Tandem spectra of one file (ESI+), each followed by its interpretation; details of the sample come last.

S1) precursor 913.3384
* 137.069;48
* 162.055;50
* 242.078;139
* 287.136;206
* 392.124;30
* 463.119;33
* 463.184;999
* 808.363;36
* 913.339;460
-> Not annotated. Retention 3.6 min.

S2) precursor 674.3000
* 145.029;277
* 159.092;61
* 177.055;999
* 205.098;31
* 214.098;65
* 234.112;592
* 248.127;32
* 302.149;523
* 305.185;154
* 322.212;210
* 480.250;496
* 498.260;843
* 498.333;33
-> No annotation. Retention 3.6 min.

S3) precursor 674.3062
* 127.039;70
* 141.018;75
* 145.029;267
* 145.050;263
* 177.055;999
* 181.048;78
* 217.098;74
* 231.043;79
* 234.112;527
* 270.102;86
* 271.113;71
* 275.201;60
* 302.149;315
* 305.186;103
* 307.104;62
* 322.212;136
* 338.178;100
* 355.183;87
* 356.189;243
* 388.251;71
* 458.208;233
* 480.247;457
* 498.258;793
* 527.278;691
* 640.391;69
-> Ion C37H44N3O9+, likely [M+H]+ of C37H43N3O9; structure open. Likely class: Cinnamic acids and derivatives. Retention 3.7 min.
Structure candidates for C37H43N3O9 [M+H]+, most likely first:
N(1),N(5),N(10)-triferuloyl spermidine, COc1cc(C=CC(=O)NCCCCN(CCCNC(=O)C=Cc2ccc(O)c(OC)c2)C(=O)C=Cc2ccc(O)c(OC)c2)ccc1O: 0.53
COc1cc(C=CC(=O)C(CCCNCCCN)N(C(=O)C=Cc2ccc(O)c(OC)c2)C(=O)C=Cc2ccc(O)c(OC)c2)ccc1O: 0.04
something else: 0.43
Peak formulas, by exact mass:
127.039 = C6H7O3+
141.018 = C6H5O4+
145.029 = C9H5O2+
145.050 = C6H9O4+
177.055 = C10H9O3+
217.098 = C12H13N2O2+
234.112 = C13H16NO3+
270.102 = C18H12N3+
275.201 = C18H27O2+
302.149 = C16H20N3O3+
305.186 = C17H25N2O3+
307.104 = C12H19O9+
322.212 = C17H28N3O3+
355.183 = C24H23N2O+
356.189 = C14H30NO9+
458.208 = C27H28N3O4+
498.258 = C27H36N3O6+

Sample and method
Organism: Zea mays
MS platform: Q-Exactive
Study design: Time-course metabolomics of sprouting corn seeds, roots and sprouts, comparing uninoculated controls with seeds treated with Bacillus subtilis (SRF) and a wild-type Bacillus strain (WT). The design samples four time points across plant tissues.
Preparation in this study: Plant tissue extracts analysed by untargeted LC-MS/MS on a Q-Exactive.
Sample: time: time point T4; material: seed; treatment: uninoculated control
Study: Corn Time Laps II
